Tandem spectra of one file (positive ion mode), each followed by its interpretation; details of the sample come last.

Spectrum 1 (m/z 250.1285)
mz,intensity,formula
55.0548,3,
72.0811,12,C4H10N+
74.0603,3,
81.0337,3,
84.0809,9,C5H10N+
88.0217,6,
97.0284,11,C5H5O2+
100.0759,12,C5H10NO+
101.0599,14,C5H9O2+
112.0760,9,C6H10NO+
118.0864,3,
130.0864,13,C6H12NO2+
134.0265,23,
136.0758,3,
142.0863,8,C7H12NO2+
150.0916,7,C9H12NO+
168.1021,6,C9H14NO2+ (loss of CH6O4)
178.0865,8,C10H12NO2+ (loss of H8O4)
186.1128,11,C9H16NO3+ (loss of CH2O2 + H2O)
196.0967,22,C10H14NO3+ (loss of 3 H2O)
204.1228,3,
214.1075,29,C10H16NO4+ (loss of 2 H2O)
227.0091,3,
232.0816,7,
232.1181,100,C10H18NO5+ (loss of H2O)
232.1412,3,
233.1215,7,
250.1301,25,C10H20NO6+ precursor
Annotation: Ion C10H20NO6+, likely [M+H]+ of C10H19NO6; structure open. Observed at 0.3 min.
Ranked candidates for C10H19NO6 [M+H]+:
- CC(C)C(NCC(=O)C(O)C(O)CO)C(=O)O, p=7%
- CC(C)C(NCC1(O)OCC(O)C1O)C(=O)O (in silico), p=7%
- other, p=86%

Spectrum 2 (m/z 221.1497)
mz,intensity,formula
58.0656,2,
70.0654,4,C4H8N+
72.0811,100,C4H10N+
84.0807,4,
84.9597,2,
138.0159,2,
143.0437,2,
164.9908,3,
168.1020,9,C9H14NO2+ (loss of 2 H2O + NH3)
185.1283,5,C9H17N2O2+ (loss of 2 H2O)
186.1124,22,C9H16NO3+ (loss of H2O + NH3)
192.9870,9,
198.1174,2,
202.9708,4,
203.1384,4,C9H19N2O3+ (loss of H2O)
204.1232,17,C9H18NO4+ (loss of NH3)
211.0055,2,
221.1503,16,C9H21N2O4+ precursor
Annotation: Composition C9H21N2O4+; not identified further. Likely class: Organooxygen compounds. Observed at 0.2 min.

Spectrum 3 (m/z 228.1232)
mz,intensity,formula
69.0338,4,
69.0703,9,C5H9+
70.0654,14,C4H8N+
71.0493,4,C4H7O+
72.0811,5,C4H10N+
80.0496,3,
81.0337,5,C5H5O+
83.0605,3,
84.0446,9,C4H6NO+
84.0809,11,C5H10N+
86.0966,33,C5H12N+
99.0439,19,C5H7O2+
108.0446,26,C6H6NO+
114.0552,19,C5H8NO2+
124.0757,3,
126.0550,14,C6H8NO2+
136.0395,9,
142.0862,17,C7H12NO2+ (loss of C4H6O2)
154.0497,21,C7H8NO3+ (loss of C4H10O)
164.1074,19,C10H14NO+ (loss of CH2O2 + H2O)
182.1176,100,C10H16NO2+ (loss of CH2O2)
183.1219,3,
193.0977,3,
209.0923,5,
210.0762,4,
210.1122,12,C11H16NO3+ (loss of H2O)
211.1089,4,
228.1228,83,C11H18NO4+ precursor
Annotation: Composition C11H18NO4+; not identified further. Likely class: Carboxylic acids and derivatives. Observed at 0.4 min.

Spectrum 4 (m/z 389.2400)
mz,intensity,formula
86.0965,100,C5H12N+
94.9819,6,
164.0339,10,C8H6NO3+
173.1284,82,C8H17N2O2+
180.0031,6,
189.1233,24,C8H17N2O3+
201.1233,40,C9H17N2O3+
282.7968,7,
347.1933,6,C14H27N4O6+ (loss of C3H6)
Annotation: Ion C17H33N4O6+, likely [M+H]+ of C17H32N4O6; structure open. Likely class: Polypeptides. Observed at 2.6 min.
Ranked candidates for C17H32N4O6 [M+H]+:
- CC(C)CC(NC(=O)C(N)CO)C(=O)NC(CC(C)C)C(=O)NCC(=O)O (in silico), p=12%
- CCC(C)C(NC(=O)C(N)CO)C(=O)NC(CC(C)C)C(=O)NCC(=O)O (in silico), p=3%
- other, p=85%

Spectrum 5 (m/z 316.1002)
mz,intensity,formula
70.0655,3,
72.0814,2,
83.0109,2,C2H4NaO2+
86.0969,2,
113.0211,5,C3H6NaO3+
129.1028,3,
143.0316,10,C4H8NaO4+
148.0373,3,C6H7NNaO2+
154.0839,3,
172.9532,1,
196.0942,11,
201.0607,3,
202.0694,2,
208.0582,7,C8H11NNaO4+
214.9636,2,
218.1169,1,
226.0461,1,
226.0688,30,C8H13NNaO5+ (loss of C3H6O3)
226.1044,1,
227.0732,2,
236.1264,3,
244.0792,22,C8H15NNaO6+ (loss of C3H4O2)
245.0839,1,
255.1712,1,
280.1164,2,
298.0904,6,C11H17NNaO7+ (loss of H2O)
298.1261,2,
316.1013,100,C11H19NNaO8+ precursor
Annotation: [M+Na]+ of C11H19NO8. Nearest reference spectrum N-Acetylmuramic Acid, CC(O)=NC1C(O)OC(CO)C(O)C1OC(C)C(=O)O; the fit is partial, so an isomer is as likely. Compound class: Organic oxygen compounds > Organooxygen compounds. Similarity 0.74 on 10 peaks. Observed at 0.4 min.

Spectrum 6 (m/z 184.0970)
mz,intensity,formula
52.9177,3,
67.0545,3,
69.0703,3,
72.0811,4,C4H10N+
86.0966,22,C5H12N+ (loss of C4H2O3)
95.0490,21,C6H7O+ (loss of C3H7NO2)
96.0807,4,
113.0597,10,C6H9O2+ (loss of C3H5NO)
124.0757,100,C7H10NO+ (loss of C2H4O2)
142.0865,19,C7H12NO2+ (loss of C2H2O)
166.0497,16,
166.0867,16,C9H12NO2+ (loss of H2O)
184.0968,86,C9H14NO3+ precursor
Annotation: Composition C9H14NO3+; not identified further. Observed at 0.6 min.

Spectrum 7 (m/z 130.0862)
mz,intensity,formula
56.0500,1,C3H6N+ (loss of C3H6O2)
58.0656,1,
70.0654,66,C4H8N+ (loss of C2H4O2)
71.0688,2,
84.0445,15,
84.0809,100,C5H10N+ (loss of CH2O2)
85.0842,3,
88.9903,1,
102.0219,3,
107.0008,3,
112.1120,8,
113.1153,1,
120.0323,1,
130.0862,56,C6H12NO2+ precursor
Annotation: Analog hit: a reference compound | CCNC(CC(=O)O)C(=O)O | [M+H]+ | delta -31.9898 | -O2. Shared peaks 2, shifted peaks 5. Ion C6H12NO2+, neutral C6H11NO2. Most simply two oxygens fewer, position undetermined. Treat the relationship as a lead only. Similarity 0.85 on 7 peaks. Observed at 0.2 min.

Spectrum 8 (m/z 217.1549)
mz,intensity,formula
70.0654,10,C4H8N+
71.0495,11,C4H7O+
72.0811,41,C4H10N+
84.0446,3,
84.0809,88,C5H10N+
84.9599,3,
86.0965,9,C5H12N+
97.0284,3,
98.0600,2,
98.0961,9,
101.0598,2,
102.0550,3,
116.0705,7,C5H10NO2+
128.1069,21,
129.1022,100,C6H13N2O+ (loss of C4H8O2)
130.0862,47,C6H12NO2+ (loss of C4H9NO)
147.1128,28,C6H15N2O2+ (loss of C4H6O)
154.0866,6,
154.1225,14,C9H16NO+ (loss of CH5NO2)
172.0791,2,
172.0968,6,
181.1335,7,C10H17N2O+ (loss of 2 H2O)
199.0901,5,
199.1447,3,C10H19N2O2+ (loss of H2O)
199.1802,9,
200.1280,61,C10H18NO3+ (loss of NH3)
200.1837,2,
217.1547,42,C10H21N2O3+ precursor
Annotation: Level 3: C10H20N2O3 | [M+H]+ | Lys-C4:0 or isomer | CCCC(=O)NC(CCCCN)C(=O)O The spectrum does not separate it from C4:0 N-Acyl Lysine (CCCC(=O)NCCCCC(N)C(=O)O). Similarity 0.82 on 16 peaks. Observed at 0.4 min.

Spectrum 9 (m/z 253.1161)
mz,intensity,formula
58.0659,3,C3H8N+
70.0179,3,
120.0446,4,C7H6NO+
165.1001,31,C7H14N2NaO+ (loss of C3H4O3)
166.0836,14,C7H13NNaO2+ (loss of C3H5NO2)
222.8872,4,
253.1160,100,C10H18N2NaO4+ precursor
Annotation: Composition C10H18N2NaO4+; not identified further. Observed at 0.5 min.

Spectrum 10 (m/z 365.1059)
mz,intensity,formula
121.0644,3,C8H9O+
143.0309,11,C4H8NaO4+
203.0523,8,C6H12NaO6+
244.0785,6,
305.0843,2,C10H18NaO9+ (loss of C2H4O2)
365.1051,100,C12H22NaO11+ precursor
Annotation: Composition C12H22NaO11+; not identified further. Observed at 0.5 min.
Ranked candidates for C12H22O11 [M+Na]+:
- Kojibiose, O=CC(OC1OC(CO)C(O)C(O)C1O)C(O)C(O)C(O)CO, p=18%
- O=CC(OC1OC(C(O)CO)C(O)C1O)C(O)C(O)C(O)CO, p=13%
- beta-Galf-(1->5)-Galf, OCC(O)C1OC(OC(CO)C2OC(O)C(O)C2O)C(O)C1O, p=4%
- other, p=65%

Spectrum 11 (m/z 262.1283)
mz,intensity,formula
69.0338,10,C4H5O+
72.0811,43,C4H10N+
81.0337,19,C5H5O+
84.0446,13,C4H6NO+
84.0809,36,C5H10N+
85.0285,18,C4H5O2+
87.0316,11,
97.0284,36,C5H5O2+
100.0758,8,C5H10NO+
102.0914,10,C5H12NO+
112.0758,9,C6H10NO+
118.0862,32,C5H12NO2+
127.0387,12,C6H7O3+
130.0497,10,C5H8NO3+
130.0863,34,C6H12NO2+
131.0579,14,
150.0912,12,C9H12NO+
162.0550,11,C9H8NO2+
180.0656,35,C9H10NO3+ (loss of C2H10O3)
196.0970,24,C10H14NO3+ (loss of CH6O3)
198.1123,24,C10H16NO3+ (loss of CH2O2 + H2O)
216.0897,13,
216.1231,77,C10H18NO4+ (loss of CH2O2)
226.0711,17,
234.1337,9,C10H20NO5+ (loss of CO)
244.0814,12,
244.1180,63,C11H18NO5+ (loss of H2O)
262.1281,100,C11H20NO6+ precursor
Annotation: Composition C11H20NO6+; not identified further. Likely class: Carboxylic acids and derivatives. Observed at 0.3 min.
Ranked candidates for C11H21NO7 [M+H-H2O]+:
- N-(1-Deoxy-1-fructosyl)valine, CC(C)C(NCC1(O)OC(CO)C(O)C1O)C(=O)O, p=15%
- CC(C)C(NCC(=O)C(O)C(O)C(O)CO)C(=O)O, p=10%
- N-(1-deoxy-fructopyranos-1-yl)-valine betaine, CC(C)C(NCC1(O)OCC(O)C(O)C1O)C(=O)O, p=4%
- other, p=71%

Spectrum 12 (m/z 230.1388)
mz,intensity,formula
60.0812,7,C3H10N+
69.0700,3,
70.0654,26,C4H8N+
72.0811,23,C4H10N+
84.0444,5,C4H6NO+
84.0808,8,C5H10N+
85.0286,3,
86.0965,20,C5H12N+
97.0285,3,
98.0965,24,C6H12N+
99.0442,2,
100.0757,83,C5H10NO+
114.0915,10,C6H12NO+
116.0704,2,
124.0753,3,
127.0324,12,
128.1070,7,C7H14NO+
140.0701,3,
142.0863,20,C7H12NO2+ (loss of C4H8O2)
142.1228,33,C8H16NO+ (loss of C3H4O3)
159.1490,3,
184.0964,3,
186.1063,3,
211.1070,3,
212.0905,3,
213.1596,2,
213.1959,12,
230.1385,100,C11H20NO4+ precursor
Annotation: Composition C11H20NO4+; not identified further. Observed at 0.4 min.

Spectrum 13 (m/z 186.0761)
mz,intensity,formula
56.0501,3,
60.0449,6,C2H6NO+
70.0654,9,C4H8N+
72.0814,5,C4H10N+
80.0499,3,
81.0339,5,C5H5O+
84.0445,12,C4H6NO+
84.0809,12,C5H10N+
86.0969,4,
96.0444,20,C5H6NO+ (loss of C3H6O3)
97.0286,6,C5H5O2+ (loss of C3H7NO2)
98.0600,21,C5H8NO+ (loss of C3H4O3)
109.0286,6,C6H5O2+ (loss of C2H7NO2)
122.0598,6,C7H8NO+ (loss of CH2O2 + H2O)
125.0713,3,
126.0550,39,C6H8NO2+ (loss of C2H4O2)
126.0921,3,
127.0396,5,C6H7O3+ (loss of C2H5NO)
138.0550,100,C7H8NO2+ (loss of CH4O2)
139.0586,3,
140.0706,20,C7H10NO2+ (loss of CH2O2)
140.1070,5,
144.0656,54,C6H10NO3+ (loss of C2H2O)
158.0136,3,
167.1181,17,
168.0655,13,C8H10NO3+ (loss of H2O)
168.1021,3,
186.0761,32,C8H12NO4+ precursor
Annotation: Composition C8H12NO4+; not identified further. Observed at 0.4 min.

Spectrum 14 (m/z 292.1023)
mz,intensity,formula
69.0340,21,C4H5O+
70.0655,17,C4H8N+
84.0445,46,C4H6NO+
84.0809,25,C5H10N+
85.0285,24,C4H5O2+
96.0444,12,C5H6NO+
97.0285,88,C5H5O2+
102.0552,28,C4H8NO2+
114.0549,39,C5H8NO2+
127.0389,29,C6H7O3+
128.0706,20,C6H10NO2+
130.0499,61,C5H8NO3+
130.0865,28,C6H12NO2+
134.0600,15,C8H8NO+
142.0500,31,C6H8NO3+
143.0574,12,
148.0604,76,C5H10NO4+
160.0605,42,C6H10NO4+
161.0682,15,
162.0551,17,C9H8NO2+
180.0652,20,C9H10NO3+
192.0653,12,C10H10NO3+
208.0606,38,C10H10NO4+ (loss of CH8O4)
226.0712,100,C10H12NO5+ (loss of CH6O3)
228.0872,15,C10H14NO5+ (loss of CH2O2 + H2O)
246.0965,28,C10H16NO6+ (loss of CH2O2)
274.0917,65,C11H16NO7+ (loss of H2O)
292.1029,82,C11H18NO8+ precursor
Annotation: Composition C11H18NO8+; not identified further. Likely class: Carboxylic acids and derivatives. Observed at 0.3 min.

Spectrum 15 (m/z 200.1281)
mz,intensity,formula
69.0338,2,C4H5O+
69.0702,4,C5H9+
70.0654,6,C4H8N+
72.0811,7,C4H10N+
74.0968,4,C4H12N+
84.0448,2,C4H6NO+
84.0810,8,C5H10N+
85.0285,8,C4H5O2+
86.0965,11,C5H12N+
98.0602,2,C5H8NO+
98.0965,31,C6H12N+
100.0753,2,C5H10NO+
100.1116,2,C6H14N+
110.0964,2,C7H12N+ (loss of C3H6O3)
126.0549,4,C6H8NO2+ (loss of C4H10O)
128.1070,13,C7H14NO+ (loss of C3H4O2)
129.1020,1,
140.1071,2,C8H14NO+ (loss of C2H4O2)
141.1024,2,
144.0655,5,C6H10NO3+ (loss of C4H8)
154.0860,1,C8H12NO2+ (loss of C2H6O)
158.0812,2,C7H12NO3+ (loss of C3H6)
176.9811,3,
181.0978,2,
181.1336,30,
182.1176,1,C10H16NO2+ (loss of H2O)
182.1368,7,
200.1281,100,C10H18NO3+ precursor
Annotation: Composition C10H18NO3+; not identified further. Observed at 0.4 min.
Ranked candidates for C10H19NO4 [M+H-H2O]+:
- 2-(hydroxymethyl)-5-piperidin-1-yloxolane-3,4-diol, OCC1OC(N2CCCCC2)C(O)C1O, p=11%
- other, p=89%

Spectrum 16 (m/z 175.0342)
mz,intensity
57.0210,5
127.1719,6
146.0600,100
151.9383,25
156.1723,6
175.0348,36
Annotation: Unassigned. Observed at 1.2 min.

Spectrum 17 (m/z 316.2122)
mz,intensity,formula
81.0703,5,C6H9+
86.0965,7,C5H12N+
102.0914,100,C5H12NO+
121.8876,5,
123.1168,11,C9H15+
158.0437,32,
184.0233,6,
231.1928,6,
316.2120,40,C16H30NO5+ precursor
Annotation: Ion C16H30NO5+, likely [M+H]+ of C16H29NO5; structure open. Likely class: Fatty Acyls. Observed at 2.1 min.
Ranked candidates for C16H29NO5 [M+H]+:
- COC(=O)CCC(=O)OCCN1C(C)(C)CC(O)CC1(C)C, p=10%
- CC1(C)CC(OC(=O)CCCC(=O)O)CC(C)(C)N1CCO (in silico), p=4%
- COC(=O)CCC(=O)OC1CC(C)(C)N(CCO)C(C)(C)C1 (in silico), p=4%
- other, p=82%

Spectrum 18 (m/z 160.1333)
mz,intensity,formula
55.0547,11,C4H7+
59.0496,2,
60.0812,31,C3H10N+
61.0847,1,
70.0654,8,C4H8N+ (loss of C4H10O2)
71.0688,1,
83.0493,6,C5H7O+ (loss of C3H11NO)
101.0597,45,C5H9O2+ (loss of C3H9N)
102.0630,1,
113.0709,4,
114.0549,1,
114.0742,1,
114.0911,1,
115.0867,1,
116.0472,1,
133.0343,1,
160.1332,100,C8H18NO2+ precursor
Annotation: Composition C8H18NO2+; not identified further. Observed at 0.3 min.

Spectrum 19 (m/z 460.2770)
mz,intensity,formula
64.0180,4,
67.0899,3,
84.0443,7,C4H6NO+
86.0965,80,C5H12N+
130.0499,42,C5H8NO3+
147.0766,100,C5H11N2O3+
173.1284,83,C8H17N2O2+
201.1230,49,C9H17N2O3+
260.1602,44,C11H22N3O4+
Annotation: Ion C20H38N5O7+, likely [M+H]+ of C20H37N5O7; structure open. Observed at 2.4 min.

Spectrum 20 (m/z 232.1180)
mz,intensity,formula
55.0548,11,C4H7+
70.0655,7,C4H8N+
72.0811,32,C4H10N+
84.0445,5,C4H6NO+
84.0809,20,C5H10N+
85.0286,6,C4H5O2+
86.0967,7,C5H12N+
87.0317,8,
97.0285,10,C5H5O2+
100.0757,19,C5H10NO+
101.0597,20,C5H9O2+
101.0790,6,
112.0756,9,C6H10NO+
118.0862,5,C5H12NO2+
126.0912,5,C7H12NO+
130.0862,9,C6H12NO2+
131.0577,15,
132.0655,5,C5H10NO3+
150.0913,13,C9H12NO+ (loss of CH6O4)
154.0864,5,C8H12NO2+ (loss of C2H6O3)
168.1019,36,C9H14NO2+ (loss of CH2O2 + H2O)
172.0967,6,C8H14NO3+ (loss of C2H4O2)
178.0862,7,C10H12NO2+ (loss of 3 H2O)
186.1125,98,C9H16NO3+ (loss of CH2O2)
196.0969,35,C10H14NO3+ (loss of 2 H2O)
204.1237,13,C9H18NO4+ (loss of CO)
214.1075,57,C10H16NO4+ (loss of H2O)
232.1181,100,C10H18NO5+ precursor
Annotation: Composition C10H18NO5+; not identified further. Likely class: Carboxylic acids and derivatives. Observed at 0.3 min.

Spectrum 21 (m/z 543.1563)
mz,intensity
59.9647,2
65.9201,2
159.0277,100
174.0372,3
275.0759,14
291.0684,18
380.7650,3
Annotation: Unassigned. Observed at 0.4 min.

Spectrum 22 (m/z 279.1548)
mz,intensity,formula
70.0655,47,C4H8N+
72.0810,10,C4H10N+
81.0337,11,C5H5O+
82.0654,7,C5H8N+
84.0809,71,C5H10N+
86.0967,4,C5H12N+
96.0444,4,C5H6NO+
98.0600,7,C5H8NO+
98.0964,3,
104.1069,30,C5H14NO+
112.1119,16,C7H14N+
128.0706,64,C6H10NO2+
129.0742,3,
129.1388,14,C7H17N2+
130.0863,100,C6H12NO2+
147.1130,9,C6H15N2O2+
155.1184,3,
164.1071,8,C10H14NO+
186.1131,4,C9H16NO3+ (loss of C2H7NO3)
202.1066,3,
204.1233,4,C9H18NO4+ (loss of C2H5NO2)
221.0183,34,
225.1238,26,C11H17N2O3+ (loss of 3 H2O)
226.1080,7,C11H16NO4+ (loss of 2 H2O + NH3)
243.1336,17,C11H19N2O4+ (loss of 2 H2O)
244.1178,8,C11H18NO5+ (loss of H2O + NH3)
261.1441,8,C11H21N2O5+ (loss of H2O)
279.1547,32,C11H23N2O6+ precursor
Annotation: Ion C11H23N2O6+, likely [M+H]+ of C11H22N2O6; structure open. Likely class: Carboxylic acids and derivatives. Observed at 0.2 min.
Ranked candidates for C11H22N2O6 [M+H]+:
- NC(CCCCNCC(=O)C(O)C(O)CO)C(=O)O, p=40%
- NC(CCCCNCC1(O)OCC(O)C1O)C(=O)O, p=23%
- other, p=37%

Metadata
Organism or sample type: Rattus
Mass spectrometer: Q Exactive
Preparation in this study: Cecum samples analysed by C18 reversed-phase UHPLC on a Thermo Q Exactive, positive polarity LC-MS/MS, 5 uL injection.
Material: cecum
Method: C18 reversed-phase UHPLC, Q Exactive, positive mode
Project: SEED - Rat Cecum
